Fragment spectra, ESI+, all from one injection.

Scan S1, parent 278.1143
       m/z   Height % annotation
    69.070          7    C5H9+
    70.066         17   C4H8N+
    84.081          8  C5H10N+
    86.097         60  C5H12N+
   104.071         42 C4H10NO2+
   114.067        100 C4H8N3O+
   120.081          6  C8H10N+
   129.103         15
   141.066         21 C6H9N2O2+
   149.024          5  C8H5O3+
   166.087          5 C9H12NO2+
   173.129          5
   176.071          7 C10H10NO2+
   178.087          6 C10H12NO2+
   186.023         10
   215.139         22
   216.124          7
   232.109         10 C12H14N3O2+
   234.134         28
   260.104         70 C13H14N3O3+
   261.107         12
   278.114         79 C13H16N3O4+ (precursor)
ID: Composition C13H16N3O4+; not identified further. RT = 1.8 min

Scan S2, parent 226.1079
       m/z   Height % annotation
    55.055          9    C4H7+
    84.081          7  C5H10N+
    85.029          8  C4H5O2+
    86.097         14  C5H12N+
   101.060         13  C5H9O2+
   106.065         20   C7H8N+
   126.055         28 C6H8NO2+
   131.086         10  C10H11+
   134.061         41  C8H8NO+
   149.096         12 C10H13O+
   152.071         32 C8H10NO2+
   166.087          6 C9H12NO2+
   167.035          6  C8H7O4+
   167.107          9 C10H15O2+
   180.066        100 C9H10NO3+
   180.102         16 C10H14NO2+
   181.070         11
   191.107          7
   198.077         13 C9H12NO4+
   208.097         14 C11H14NO3+
   209.118          7
   226.108         71 C11H16NO4+ (precursor)
ID: Composition C11H16NO4+; not identified further. RT = 2.0 min

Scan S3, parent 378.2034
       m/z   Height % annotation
    70.066        100   C4H8N+
    72.081         81  C4H10N+
    84.081         19  C5H10N+
    86.097         15  C5H12N+
   116.071         93 C5H10NO2+
   120.081         44  C8H10N+
   129.066          8 C5H9N2O2+
   129.103          8 C6H13N2O+
   136.076          9 C8H10NO+
   169.134         10 C9H17N2O+
   171.150         57 C9H19N2O+
   182.082          9 C9H12NO3+
   197.129         12 C10H17N2O2+
   199.145         25 C10H19N2O2+
   205.050         10 C11H9O4+
   217.097          9 C12H13N2O2+
   231.098          8 C9H15N2O5+
   260.140          9 C14H18N3O2+
   263.103          7 C13H15N2O4+
   279.134         55 C14H19N2O4+
   280.138          9
   378.205          9 C19H28N3O5+ (precursor)
ID: Ion C19H28N3O5+, likely [M+H]+ of C19H27N3O5; structure open. RT = 2.0 min

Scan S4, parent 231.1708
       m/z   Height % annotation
    55.055          5    C4H7+
    72.081        100  C4H10N+
    73.085          4
    74.024          4
    86.097          4  C5H12N+
   130.050          2
   130.066          9
   132.102         45 C6H14NO2+
   133.106          3
   144.081         12
   146.061          6
   146.097          2
   154.066          3
   158.097         54
   159.100          7
   168.081          9
   171.150          3
   185.108          2
   188.071         16
   214.087         15
   215.090          3
   231.171          5 C11H23N2O3+ (precursor)
ID: Ion C11H23N2O3+, likely [M+H]+ of C11H22N2O3; structure open. Class: Carboxylic acids and derivatives. RT = 2.1 min.
Possible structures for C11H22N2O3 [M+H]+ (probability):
- Valylleucine, CC(C)CC(NC(=O)C(N)C(C)C)C(=O)O, p=0.18
- ValylIsoleucine, CCC(C)C(NC(=O)C(N)C(C)C)C(=O)O, p=0.06
- not listed, p=0.76

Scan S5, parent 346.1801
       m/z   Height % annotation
    56.050         10   C3H6N+
    70.066         60   C4H8N+
    72.081         27  C4H10N+
    84.081          9  C5H10N+
    86.097         50  C5H12N+
   104.053         30 C4H10NS+
   116.071         11 C5H10NO2+
   141.103         12 C7H13N2O+
   157.134         10 C8H17N2O+
   162.076          6 C6H12NO4+
   169.097          7 C8H13N2O2+
   181.098          6 C9H13N2O2+
   186.124         39 C8H16N3O2+
   187.087          6 C11H11N2O+
   187.128          6
   199.181         16 C11H23N2O+
   201.107          8 C9H17N2OS+
   214.119         10 C9H16N3O3+
   215.139        100 C10H19N2O3+
   216.143         12
   229.101          8 C10H17N2O2S+
   346.181         16 C15H28N3O4S+ (precursor)
ID: Ion C15H28N3O4S+, likely [M+H]+ of C15H27N3O4S; structure open. RT = 2.0 min.
Possible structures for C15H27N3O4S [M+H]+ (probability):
- Met-Pro-Val, CSCCC(N)C(=O)N1CCCC1C(=O)NC(C(=O)O)C(C)C, p=0.32
- not listed, p=0.68

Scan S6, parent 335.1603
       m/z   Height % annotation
    70.066         13   C4H8N+
    72.081         12  C4H10N+
    82.066          3
    84.045          4
    84.081          5  C5H10N+
    86.097          7  C5H12N+
   100.076          2
   110.072          3
   111.045          3
   120.081          9  C8H10N+
   129.103          3
   136.077          2
   142.087        100 C7H12NO2+
   143.090          8
   144.081          2
   152.071          2
   184.043          3
   219.151          2
   237.124          3
   251.048          2
   275.139          8 C15H19N2O3+
   335.160         22 C17H23N2O5+ (precursor)
ID: Ion C17H23N2O5+, likely [M+H]+ of C17H22N2O5; structure open. Class: Carboxylic acids and derivatives. RT = 1.8 min

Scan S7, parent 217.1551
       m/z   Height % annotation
    55.055          5    C4H7+
    72.081        100  C4H10N+
    73.085          5
    84.081          3
    86.097         74  C5H12N+
    87.100          4
   118.087          4 C5H12NO2+
   144.081         13
   145.076          3
   146.118         75 C7H16NO2+
   147.121          7
   157.134         19 C8H17N2O+
   158.137          2
   160.076         13
   171.150          2
   173.071          3
   190.090          2
   200.129          3
   217.155          7 C10H21N2O3+ (precursor)
ID: Ion C10H21N2O3+, likely [M+H]+ of C10H20N2O3; structure open. Class: Carboxylic acids and derivatives. RT = 2.0 min.
Possible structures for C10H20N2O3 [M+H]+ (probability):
- Valylvaline, CC(C)C(N)C(=O)NC(C(=O)O)C(C)C, p=0.17
- not listed, p=0.83

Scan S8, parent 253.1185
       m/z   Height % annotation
    70.066         10   C4H8N+
    84.081         13  C5H10N+
    86.097         13  C5H12N+
   110.072          9
   120.081         14  C8H10N+
   134.097          7  C9H12N+
   136.076          8 C8H10NO+
   148.113          7 C10H14N+
   162.055        100 C9H8NO2+
   163.059          8
   190.051         29 C10H8NO3+
   192.102          7 C11H14NO2+
   207.088         40
   207.150          8
   208.061         43 C10H10NO4+
   208.098          9 C11H14NO3+
   235.108          7 C12H15N2O3+
   235.145         38
   236.092         10 C12H14NO4+
   237.124          8
   241.082          8
   253.118          8 C12H17N2O4+ (precursor)
ID: Composition C12H17N2O4+; not identified further. RT = 2.0 min

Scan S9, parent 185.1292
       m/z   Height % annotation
    55.055         13    C4H7+
    60.045          3
    83.086         25   C6H11+
   126.092        100 C7H12NO+
   127.095          8
   168.102          7 C9H14NO2+
   185.129         29 C9H17N2O2+ (precursor)
ID: Composition C9H17N2O2+; not identified further. RT = 1.9 min

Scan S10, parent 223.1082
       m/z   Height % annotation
    55.055          8    C4H7+
    59.050          7   C3H7O+
    84.081          8  C5H10N+
    86.097          6  C5H12N+
   101.060          9  C5H9O2+
   123.044          6  C7H7O2+
   123.056         24 C6H7N2O+
   141.959          5
   147.066         11
   150.092          5 C9H12NO+
   161.060          9 C10H9O2+
   162.055         13 C9H8NO2+
   162.092          8 C10H12NO+
   163.058          5
   163.123          9
   165.055          5  C9H9O3+
   178.050          5 C9H8NO3+
   179.071          6 C10H11O3+
   180.102         26 C10H14NO2+
   194.082          5 C10H12NO3+
   207.066         10
   223.108        100 C11H15N2O3+ (precursor)
ID: Ion C11H15N2O3+, likely [M]+ of C11H15N2O3; structure open. RT = 2.0 min.
Possible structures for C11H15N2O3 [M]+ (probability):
- 5-(3-carbamoylpyridin-1-ium-1-yl)pentanoic acid, NC(=O)c1ccc[n+](CCCCC(=O)O)c1, p=0.49
- 5-(4-carbamoylpyridin-1-ium-1-yl)pentanoic acid, NC(=O)c1cc[n+](CCCCC(=O)O)cc1, p=0.07
- not listed, p=0.44

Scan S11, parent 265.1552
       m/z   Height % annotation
    55.055          5    C4H7+
    72.081        100 C4H10N+ from *C(N)C(C)C
    73.084          5
    86.097          2  C5H12N+
   120.081         10 C8H10N+ phenylalanine immonium
   122.072         11
   144.048          3
   166.087         15 C9H12NO2+
   265.155          4 C14H21N2O3+ (precursor)
ID: Level 2: Valylphenylalanine | C14H20N2O3 | [M+H]+ | CC(C)C(N)C(O)=NC(Cc1ccccc1)C(=O)O. Belongs to Organic acids and derivatives / Carboxylic acids and derivatives. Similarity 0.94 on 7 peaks. RT = 2.0 min

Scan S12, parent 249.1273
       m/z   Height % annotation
    55.055          7    C4H7+
    69.070         10    C5H9+
    70.066          3
    72.081        100  C4H10N+
    73.085          6
    76.022          5  C2H6NS+
    86.097          9  C5H12N+
   104.053          5 C4H10NS+
   118.032          7 C4H8NOS+
   122.027         67 C3H8NO2S+
   123.092          3
   133.032          4
   139.087          4
   146.028          6 C5H8NO2S+
   150.059         27 C5H12NO2S+
   164.038         38 C5H10NO3S+
   204.114          5
   205.098          3
   207.077         10
   231.114          4
   233.092         16
   249.124         15
ID: Ion C10H21N2O3S+, likely [M+H]+ of C10H20N2O3S; structure open. Class: Carboxylic acids and derivatives. RT = 1.9 min.
Possible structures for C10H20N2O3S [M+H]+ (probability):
- CSCCC(NC(=O)C(N)C(C)C)C(=O)O, p=0.28
- not listed, p=0.72

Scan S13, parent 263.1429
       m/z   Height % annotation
    56.050         43   C3H6N+
    61.011         10   C2H5S+
    74.060          5  C3H8NO+
    86.097          6  C5H12N+
   104.053        100 C4H10NS+
   105.056          5
   106.049          3
   122.072         27
   132.102          6 C6H14NO2+
   144.048          6 C6H10NOS+
   188.071          4
   189.075          3
   215.139          8 C10H19N2O3+
   217.137          3
   263.142          8 C11H23N2O3S+ (precursor)
ID: Ion C11H23N2O3S+, likely [M+H]+ of C11H22N2O3S; structure open. Class: Carboxylic acids and derivatives. RT = 1.9 min.
Possible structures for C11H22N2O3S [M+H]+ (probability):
- methionylisoleucine, CCC(C)C(NC(=O)C(N)CCSC)C(=O)O, p=0.30
- Met-Leu, CSCCC(N)C(=O)NC(CC(C)C)C(=O)O, p=0.17
- not listed, p=0.53

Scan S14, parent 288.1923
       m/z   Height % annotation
    70.066          2   C4H8N+
    72.081         29  C4H10N+
    84.081          2  C5H10N+
    86.097         27  C5H12N+
   116.071          6 C5H10NO2+
   117.074          2
   129.103        100 C6H13N2O+
   130.106          6
   132.102         19 C6H14NO2+
   143.118          6 C7H15N2O+
   157.097         20
ID: Level 3: related to the [M+H]+ ion of ValylIsoleucine, CCC(C)C(NC(=O)C(N)C(C)C)C(=O)O, with +C2H3NO (+57.0215 Da). 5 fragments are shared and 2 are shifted. Formula C13H25N3O4, [M+H]+. The link is tentative. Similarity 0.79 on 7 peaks. RT = 2.0 min

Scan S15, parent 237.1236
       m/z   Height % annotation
    84.081         37  C5H10N+
    86.097         54  C5H12N+
    90.977         17
   104.071         40 C4H10NO2+
   105.075         15
   108.045         32  C6H6NO+
   118.033         16
   120.081         90  C8H10N+
   129.103         20 C6H13N2O+
   130.087         15 C6H12NO2+
   146.061         13  C9H8NO+
   148.113         20 C10H14N+
   152.071         20 C8H10NO2+
   160.080         17
   166.087        100 C9H12NO2+
   191.119         14 C11H15N2O+
   192.066         31 C10H10NO3+
   192.103         14 C11H14NO2+
   219.113         62 C12H15N2O2+
   220.098         18 C12H14NO3+
   221.056         71
   237.124         33 C12H17N2O3+ (precursor)
ID: Ion C12H17N2O3+, likely [M+H]+ of C12H16N2O3; structure open. RT = 1.8 min

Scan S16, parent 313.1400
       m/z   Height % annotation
    70.066         11   C4H8N+
    72.081          7  C4H10N+
    84.081         12  C5H10N+
    86.097          9  C5H12N+
   116.071          9 C5H10NO2+
   156.102          8 C8H14NO2+
   166.087          9 C9H12NO2+
   190.087          8 C11H12NO2+
   192.103         27 C11H14NO2+
   208.098         42 C11H14NO3+
   217.097         18 C12H13N2O2+
   218.082         27 C12H12NO3+
   235.108         26 C12H15N2O3+
   236.092        100 C12H14NO4+
   237.096         11
   250.108         16 C13H16NO4+
   253.119         15 C12H17N2O4+
   260.092         64 C14H14NO4+
   261.096          9
   277.119          8 C14H17N2O4+
   278.103         58 C14H16NO5+
   279.106          9
ID: Ion C14H21N2O6+, likely [M+H]+ of C14H20N2O6; structure open. RT = 1.9 min

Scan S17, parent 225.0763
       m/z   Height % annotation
    87.044          2
   101.060          3
   123.044         10  C7H7O2+
   126.055          7
   133.065          5   C9H9O+
   137.024          3
   147.044          2
   147.065          4
   149.060          7  C9H9O2+
   151.076         11 C9H11O2+
   161.060         56 C10H9O2+
   162.063          6
   165.055          3
   166.087          2
   179.071        100 C10H11O3+
   180.066          4
   180.074         11
   183.077          3
   207.066         19 C11H11O4+
   208.061          4
   208.069          3
   208.098          3
ID: Ion C11H13O5+, likely [M+H]+ of C11H12O5; structure open. RT = 1.8 min

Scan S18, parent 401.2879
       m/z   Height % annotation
    60.056         10
    70.066        100   C4H8N+
    72.081         23  C4H10N+
    84.045         11  C4H6NO+
    84.081         19  C5H10N+
    86.097         49  C5H12N+
   102.055          9 C4H8NO2+
   110.072         13  C5H8N3+
   112.087         18 C5H10N3+
   116.071         10 C5H10NO2+
   129.103         36 C6H13N2O+
   157.098         11 C7H13N2O2+
   157.109         12 C6H13N4O+
   183.150         15 C10H19N2O+
   215.139         37 C10H19N2O3+
   225.171         27 C11H21N4O+
   229.119         12 C10H17N2O4+
   229.155         24 C11H21N2O3+
   271.177         12 C12H23N4O3+
   288.203         34 C12H26N5O3+
   384.262         10 C18H34N5O4+
   401.288         98 C18H37N6O4+ (precursor)
ID: [M+H]+ of C18H36N6O4: isoleucylleucylarginine, CCC(C)C(N)C(=O)NC(CC(C)C)C(=O)NC(CCCN=C(N)N)C(=O)O, or an isomer much like it. Class: Polypeptides. RT = 2.0 min

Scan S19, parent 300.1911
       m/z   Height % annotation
    70.066         23   C4H8N+
    72.081          9  C4H10N+
    84.045          6  C4H6NO+
    84.081         22  C5H10N+
    85.065          5   C5H9O+
    86.097         56  C5H12N+
    89.060         13
   116.071        100 C5H10NO2+
   117.074          7
   126.055          5 C6H8NO2+
   130.087         21 C6H12NO2+
   133.086          6
   154.123         15 C9H16NO+
   157.134         44 C8H17N2O+
   158.118         17 C8H16NO2+
   184.043         35
   185.129          9 C9H17N2O2+
   197.129          8 C10H17N2O2+
   199.145         10 C10H19N2O2+
   217.155         17 C10H21N2O3+
   282.182          7 C14H24N3O3+
   300.193         10 C14H26N3O4+ (precursor)
ID: Ion C14H26N3O4+, likely [M+H]+ of C14H25N3O4; structure open. Class: Carboxylic acids and derivatives. RT = 1.9 min.
Possible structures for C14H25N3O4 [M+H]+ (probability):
- Ala-Ile-Pro, CCC(C)C(NC(=O)C(C)N)C(=O)N1CCCC1C(=O)O, p=0.50
- Ala-Leu-Pro, CC(C)CC(NC(=O)C(C)N)C(=O)N1CCCC1C(=O)O, p=0.04
- Leu-Ala-Pro, CC(C)CC(N)C(=O)NC(C)C(=O)N1CCCC1C(=O)O, p=0.03
- not listed, p=0.43

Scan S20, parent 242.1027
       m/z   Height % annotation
    69.070          4    C5H9+
    70.066          7
    84.081         23
    86.097          8
   121.065          8   C8H9O+
   123.045          5  C7H7O2+
   129.103         11
   130.087          8
   134.097         43
   135.100          8
   151.076          6 C9H11O2+
   161.060         29 C10H9O2+
   166.087          7 C9H12NO2+
   179.071        100 C10H11O3+
   180.074         12
   197.129         19
   198.133          4
   207.066         65 C11H11O4+
   208.069          9
   224.093          5 C11H14NO4+
   225.077         10 C11H13O5+
   229.111          7
ID: Composition C11H16NO5+; not identified further. RT = 1.9 min

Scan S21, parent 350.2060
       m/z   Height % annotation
    70.066         18   C4H8N+
    72.081         15  C4H10N+
    84.045          5  C4H6NO+
    84.081         27  C5H10N+
    86.097         22  C5H12N+
   110.071          4  C5H8N3+
   116.071          8 C5H10NO2+
   120.081          7  C8H10N+
   129.103          6 C6H13N2O+
   130.087          7 C6H12NO2+
   136.076          4 C8H10NO+
   138.053         42 C5H9NNaO2+
   140.069          4 C5H11NNaO2+
   142.949          5
   173.129          5 C8H17N2O2+
   204.139          3 C13H18NO+
   222.150         10 C13H20NO2+
   252.025          5
   253.153         45 C11H22N2NaO3+
   254.156          4
   333.145          4
   350.206        100 C16H29N3NaO4+ (precursor)
ID: Ion C16H29N3NaO4+, likely [M+Na]+ of C16H29N3O4; structure open. RT = 2.0 min

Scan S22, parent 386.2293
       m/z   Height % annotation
    70.066         21   C4H8N+
    72.081          5  C4H10N+
    83.061          2  C4H7N2+
    84.081          5  C5H10N+
    86.097         11  C5H12N+
    95.061          5  C5H7N2+
   110.072         39  C5H8N3+
   111.075          2
   112.087          5 C5H10N3+
   113.071          3 C5H9N2O+
   116.071          4 C5H10NO2+
   129.103          3 C6H13N2O+
   143.118          2 C7H15N2O+
   156.077         17 C6H10N3O2+
   173.129          3 C8H17N2O2+
   217.119          5 C9H17N2O4+
   229.155          8 C11H21N2O3+
   340.224         18 C17H30N3O4+
   341.208          2
   341.227          4
   342.240          2 C17H32N3O4+
   386.229        100 C18H32N3O6+ (precursor)
ID: Best ion formula, uncertain: C18H32N3O6+. RT = 1.9 min

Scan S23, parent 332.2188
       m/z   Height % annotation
    70.066         15   C4H8N+
    72.081         25  C4H10N+
    74.060         11  C3H8NO+
    84.045         16  C4H6NO+
    84.081         19  C5H10N+
    86.097         46  C5H12N+
   101.071         16 C4H9N2O+
   120.081          8  C8H10N+
   128.108          9 C7H14NO+
   129.103         16 C6H13N2O+
   130.066         36   C9H8N+
   132.081         15  C9H10N+
   157.134         29 C8H17N2O+
   159.092         11 C10H11N2+
   173.129        100 C8H17N2O2+
   174.132          9
   187.145         22 C9H19N2O2+
   188.071         49
   201.124         33 C9H17N2O3+
   205.098         17
   270.124         25
   316.131         24
ID: Ion C15H30N3O5+, likely [M+H]+ of C15H29N3O5; structure open. RT = 2.1 min

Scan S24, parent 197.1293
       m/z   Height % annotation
    70.065          3
    84.081         29  C5H10N+
    86.097          4
    98.060          3
   106.065          5   C7H8N+
   109.065          3
   124.076          4 C7H10NO+
   130.087         17 C6H12NO2+
   132.959          3
   134.097        100  C9H12N+
   135.100         11
   151.087          3
   152.071          5 C8H10NO2+
   152.107          3
   154.086          5 C8H12NO2+
   155.975          3
   162.055          3
   165.103          5 C9H13N2O+
   179.082          4
   180.066          4
   180.103          3
   197.129         40 C10H17N2O2+ (precursor)
ID: Composition C10H17N2O2+; not identified further. Class: Carboxylic acids and derivatives. May be an in-source fragment. RT = 1.8 min

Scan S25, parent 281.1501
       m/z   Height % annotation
    56.050          3
    70.066          3
    74.060          4  C3H8NO+
    84.045          2
    84.081          3
    86.097          5  C5H12N+
   116.071         14 C5H10NO2+
   120.081        100  C8H10N+
   121.085          8
   134.082         43 C5H12NO3+
   135.085          3
   144.066          9 C6H10NO3+
   166.087          3
   236.176          4
   241.082          3
   263.139          8 C14H19N2O3+
   269.077          7
   281.150          7 C14H21N2O4+ (precursor)
ID: Ion C14H21N2O4+, likely [M+H]+ of C14H20N2O4; structure open. Class: Carboxylic acids and derivatives. RT = 2.0 min.
Possible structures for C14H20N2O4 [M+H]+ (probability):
- COC(=O)C(NC(=O)C(N)Cc1ccccc1)C(C)O (in silico), p=0.21
- not listed, p=0.79

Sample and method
Species: Homo sapiens
Instrument: Q Exactive
Sample: treatment: omnivore diet; material form: lyophilized; method: Q Exactive, C18 reverse phase, positive mode; extract: methanol-water (1:1); material: feces
Project: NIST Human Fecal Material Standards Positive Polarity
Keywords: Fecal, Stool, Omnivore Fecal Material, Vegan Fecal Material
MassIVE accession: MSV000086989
